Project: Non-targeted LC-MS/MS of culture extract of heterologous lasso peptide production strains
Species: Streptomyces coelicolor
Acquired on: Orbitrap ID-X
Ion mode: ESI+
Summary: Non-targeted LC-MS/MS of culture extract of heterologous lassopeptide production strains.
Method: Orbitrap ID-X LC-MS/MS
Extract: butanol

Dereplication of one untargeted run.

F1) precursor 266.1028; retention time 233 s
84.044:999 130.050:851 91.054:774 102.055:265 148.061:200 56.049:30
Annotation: Neutral formula C13H15NO5 ([M+H]+); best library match N-Phenylacetylglutamic acid, SMILES O=C(O)CCC(NC(=O)Cc1ccccc1)C(=O)O.

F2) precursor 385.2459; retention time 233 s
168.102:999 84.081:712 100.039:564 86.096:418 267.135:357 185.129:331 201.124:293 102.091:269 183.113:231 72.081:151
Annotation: Composition C18H33N4O5+; not identified further. Possibly formed in the source.

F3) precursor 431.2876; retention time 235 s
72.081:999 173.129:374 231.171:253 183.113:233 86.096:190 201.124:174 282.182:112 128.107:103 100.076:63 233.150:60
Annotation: Peaks explained: 231.171 C11H23N2O3+, 183.113 C9H15N2O2+, 173.129 C8H17N2O2+, 72.081 C4H10N+. Ion C20H39N4O6+, likely [M+H]+ of C20H38N4O6; structure open.

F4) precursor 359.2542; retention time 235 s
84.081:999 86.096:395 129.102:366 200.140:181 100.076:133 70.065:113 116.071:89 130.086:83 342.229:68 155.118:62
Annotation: Ion formula probably C18H35N2O5+.
Chance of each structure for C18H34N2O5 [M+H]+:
NCCCCC(NC(=O)CCCCCCCCCCC(=O)O)C(=O)O (in silico) (0.11)
none of these (0.89)

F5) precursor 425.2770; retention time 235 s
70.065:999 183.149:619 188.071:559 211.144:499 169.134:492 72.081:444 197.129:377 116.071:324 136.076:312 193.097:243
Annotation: Ion C21H37N4O5+, likely [M+H]+ of C21H36N4O5; structure open.
Chance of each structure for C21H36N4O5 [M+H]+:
CC(C)CC(N)C(=O)N1CCCC1C(=O)NC(C(=O)N1CCCC1C(=O)O)C(C)C (in silico) (0.11)
CCC(C)C(N)C(=O)N1CCCC1C(=O)NC(C(=O)N1CCCC1C(=O)O)C(C)C (in silico) (0.03)
none of these (0.86)

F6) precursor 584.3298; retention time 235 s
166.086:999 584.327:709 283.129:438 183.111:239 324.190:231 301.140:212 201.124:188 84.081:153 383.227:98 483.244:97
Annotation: Fragment formulas: 301.140 C13H21N2O6+, 283.129 C13H19N2O5+, 166.086 C9H12NO2+. Composition C27H46N5O9+; not identified further.

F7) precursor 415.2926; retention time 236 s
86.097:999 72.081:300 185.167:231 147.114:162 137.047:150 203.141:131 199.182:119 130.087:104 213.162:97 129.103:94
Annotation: Ion C20H39N4O5+, likely [M+H]+ of C20H38N4O5; structure open.

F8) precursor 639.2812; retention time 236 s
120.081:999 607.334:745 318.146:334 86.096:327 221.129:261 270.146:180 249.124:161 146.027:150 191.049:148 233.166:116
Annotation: Ion C28H43N6O9S+, likely [M+H]+ of C28H42N6O9S; structure open.

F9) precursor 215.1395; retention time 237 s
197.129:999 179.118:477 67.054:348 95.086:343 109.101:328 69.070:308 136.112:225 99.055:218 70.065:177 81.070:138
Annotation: Composition C10H19N2O3+; not identified further.

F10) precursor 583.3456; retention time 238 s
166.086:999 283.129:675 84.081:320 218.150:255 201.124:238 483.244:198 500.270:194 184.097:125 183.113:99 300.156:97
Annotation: Ion C27H47N6O8+, likely [M+H]+ of C27H46N6O8; structure open.

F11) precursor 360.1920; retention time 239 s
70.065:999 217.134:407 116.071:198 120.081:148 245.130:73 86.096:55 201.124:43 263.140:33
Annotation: Main product ions: 217.134 C13H17N2O+, 116.071 C5H10NO2+, 70.065 C4H8N+. Composition C19H26N3O4+; not identified further. Possibly formed in the source.

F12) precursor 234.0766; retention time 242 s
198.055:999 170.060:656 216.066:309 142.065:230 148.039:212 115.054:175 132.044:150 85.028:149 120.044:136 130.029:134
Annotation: Composition C12H12NO4+; not identified further.
